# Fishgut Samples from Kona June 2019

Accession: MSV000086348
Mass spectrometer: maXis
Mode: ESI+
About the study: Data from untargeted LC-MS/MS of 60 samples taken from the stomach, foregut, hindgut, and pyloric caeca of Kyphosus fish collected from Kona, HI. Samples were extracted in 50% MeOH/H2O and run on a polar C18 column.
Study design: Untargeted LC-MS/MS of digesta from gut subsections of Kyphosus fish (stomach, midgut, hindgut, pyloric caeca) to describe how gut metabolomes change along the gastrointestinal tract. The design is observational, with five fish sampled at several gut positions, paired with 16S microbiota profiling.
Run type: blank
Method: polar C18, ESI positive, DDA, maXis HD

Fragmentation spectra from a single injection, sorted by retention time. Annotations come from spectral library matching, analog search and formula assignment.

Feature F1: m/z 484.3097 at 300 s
{"mz_values": [110.0272, 126.0222, 135.1178, 149.1325, 161.1345, 173.1340, 175.1483, 177.1253, 201.1652, 215.1799, 229.1612, 321.2577, 339.2685, 340.2714, 448.2874, 449.2920, 464.2852, 466.2971], "intensity_values": [74, 27, 16, 16, 14, 13, 26, 17, 36, 22, 16, 31, 61, 15, 100, 21, 21, 14], "ion": ["C2H8NO2S+", "", "C10H15+", "C11H17+", "", "", "C13H19+", "", "C15H21+", "C16H23+", "C13H25OS+", "C24H33+", "C24H35O+", "", "C26H42NO3S+", "", "", ""]}
-> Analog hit: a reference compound | CC(CCC(=O)NCC(C)(C)S(=O)(=O)O)C1CCC2C3C(O)CC4CC(O)CCC4(C)C3CCC12C | [M+H]+ | delta -44.0262 | -C2H4O. So [M+H]+ of C26H45NO5S. The formula is firmer than the structure.

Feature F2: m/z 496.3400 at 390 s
{"mz_values": [86.0970, 104.1074, 125.0003, 184.0738, 185.0759, 313.2739, 496.3401], "intensity_values": [4, 24, 5, 100, 5, 5, 14], "ion": ["C5H12N+", "C5H14NO+", "C2H6O4P+", "C5H15NO4P+", "", "C19H37O3+", "C24H51NO7P+ precursor"]}
-> Fragments are those of a lysophosphatidylcholine. Mass fits LPC 16:0, C24H50NO7P, as [M+H]+.

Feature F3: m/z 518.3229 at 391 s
{"mz_values": [104.1074, 146.9817, 148.0057, 184.0742, 313.2785, 459.2489, 460.2516, 461.2514, 486.2588, 518.3193], "intensity_values": [23, 21, 5, 9, 18, 100, 22, 7, 5, 13], "ion": ["C5H14NO+", "C2H5NaO4P+", "", "", "C22H35N+•", "C21H41NaO7P+", "", "", "", "C24H50NNaO7P+ precursor"]}
-> [M+Na]+ of LPC 16:0, C24H50NO7P. Confidence 0.96.

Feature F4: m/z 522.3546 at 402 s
{"mz_values": [86.0959, 104.1069, 124.9997, 148.0005, 184.0739, 185.0779, 339.2913, 486.2631, 504.3466, 522.3553], "intensity_values": [4, 17, 6, 4, 100, 6, 5, 5, 4, 18], "ion": ["C5H12N+", "C5H14NO+", "C2H6O4P+", "", "C5H15NO4P+", "", "C21H39O3+", "", "C26H51NO6P+", "C26H53NO7P+ precursor"]}
-> lysophosphatidylcholine; LPC 18:1; C26H52NO7P; [M+H]+.

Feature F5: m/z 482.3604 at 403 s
{"mz_values": [86.0973, 104.1073, 125.0005, 166.0636, 181.0262, 184.0737, 240.0978, 480.3453, 482.3600], "intensity_values": [12, 100, 47, 5, 9, 93, 9, 24, 38], "ion": ["C5H12N+", "C5H14NO+", "C2H6O4P+", "C5H13NO3P+", "", "C5H15NO4P+", "", "", "C24H53NO6P+ precursor"]}
-> LPC O-16:0, C24H52NO6P, [M+H]+ (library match). The spectrum gives chain length, not branching or attachment site. Class: ether lysophosphatidylcholine.

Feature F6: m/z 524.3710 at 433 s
{"mz_values": [104.1073, 125.0005, 184.0740, 185.0771, 341.3069, 506.3616, 524.3708], "intensity_values": [24, 5, 100, 7, 7, 5, 16], "ion": ["C5H14NO+", "C2H6O4P+", "C5H15NO4P+", "", "C21H41O3+", "C26H53NO6P+", "C26H55NO7P+ precursor"]}
-> Level 3: LPC 18:0 | C26H54NO7P | [M+H]+.

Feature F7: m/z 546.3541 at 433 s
{"mz_values": [104.1072, 146.9826, 341.3078, 342.3149, 487.2770, 488.2853, 489.2838, 544.2610, 546.3553], "intensity_values": [36, 20, 20, 6, 100, 22, 5, 14, 20], "ion": ["C5H14NO+", "C2H5NaO4P+", "", "", "", "", "", "", "C26H54NNaO7P+ precursor"]}
-> [M+Na]+ of LPC 18:0, C26H54NO7P; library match, given at the level the spectrum supports. Class: lysophosphatidylcholine.

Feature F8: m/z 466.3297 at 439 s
{"mz_values": [155.0122, 294.3167, 295.3179, 312.3271, 392.2917, 448.3158, 466.3320], "intensity_values": [4, 100, 24, 19, 4, 4, 7], "ion": ["", "C20H40N+", "", "C20H42NO+", "C20H43NO4P+", "", "C23H49NO6P+ precursor"]}
-> C23H49NO6P+; most likely C23H48NO6P as [M+H]+. No structure assigned. Class: Glycerophospholipids. Confidence 0.98.
Possible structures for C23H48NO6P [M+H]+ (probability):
CCCCCCCCC=CCCCCCCCCNCCOP(=O)(O)OCC(O)CO (in silico): 0.09
not listed: 0.91

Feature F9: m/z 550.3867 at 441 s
{"mz_values": [104.1066, 105.1117, 125.0020, 184.0739, 185.0788, 207.9981, 341.3028, 461.2647, 488.2965, 550.3884], "intensity_values": [11, 6, 8, 100, 4, 5, 4, 8, 4, 14], "ion": ["C5H14NO+", "", "", "C5H15NO4P+", "", "", "", "", "", "C28H57NO7P+ precursor"]}
-> lysophosphatidylcholine; LPC 20:1; C28H56NO7P; [M+H]+.

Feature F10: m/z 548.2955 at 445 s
{"mz_values": [104.1078, 120.9667, 184.0745, 185.0754, 195.0051, 207.9998, 341.3063, 342.3067, 381.2976, 443.2540, 444.2600, 461.2650, 462.2668, 463.2662, 487.2765, 545.2780, 546.3506, 548.2933], "intensity_values": [24, 9, 100, 4, 10, 28, 48, 9, 6, 19, 7, 83, 22, 7, 9, 5, 6, 23], "ion": ["C5H14NO+", "", "", "", "", "", "C21H41O3+", "", "C21H42NaO4+", "", "", "", "", "", "", "", "", "C24H48NNaO9P+ precursor"]}
-> Ion formula C24H48NNaO9P+; adduct and structure open. Class: Glycerophospholipids. Confidence 0.98.

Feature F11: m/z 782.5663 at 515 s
{"mz_values": [146.9822, 184.0737, 390.3106, 577.5148, 599.5036, 600.5072, 723.4886, 724.4952, 782.5677], "intensity_values": [14, 100, 5, 6, 9, 5, 7, 5, 14], "ion": ["C2H5NaO4P+", "", "", "", "", "C33H72NNaO4P+", "", "", "C42H82NNaO8P+ precursor"]}
-> Ion formula C42H82NNaO8P+; adduct and structure open. Class: Glycerophospholipids. Confidence 0.97.

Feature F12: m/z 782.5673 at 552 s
{"mz_values": [146.9821, 184.0738, 185.0764, 389.3074, 577.5198, 599.5001, 600.5070, 723.4952, 724.4982, 780.5468, 782.5711], "intensity_values": [20, 100, 5, 4, 5, 13, 8, 12, 5, 5, 17], "ion": ["C2H5NaO4P+", "", "", "C25H41O3+", "", "C37H68NaO4+", "C33H72NNaO4P+", "C39H73NaO8P+", "", "", "C42H82NNaO8P+ precursor"]}
-> Ion formula C42H82NNaO8P+; adduct and structure open. Class: Glycerophospholipids. Confidence 0.97.

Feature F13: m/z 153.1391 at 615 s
{"mz_values": [96.0800, 98.0822, 111.0922, 125.1077, 153.1385], "intensity_values": [12, 4, 16, 12, 100], "ion": ["C6H10N+", "", "C6H11N2+", "C7H13N2+", "C9H17N2+ precursor"]}
-> Ion formula C9H17N2+; adduct and structure open. Class: Azepanes. Confidence 1.00.

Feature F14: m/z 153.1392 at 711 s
{"mz_values": [79.0544, 96.0811, 98.0834, 111.0919, 125.1068, 137.1092, 153.1394], "intensity_values": [2, 5, 2, 8, 10, 2, 100], "ion": ["C6H7+", "C6H10N+", "", "C6H11N2+", "C7H13N2+", "", "C9H17N2+ precursor"]}
-> Ion formula C9H17N2+; adduct and structure open. Class: Azepanes. Confidence 1.00.
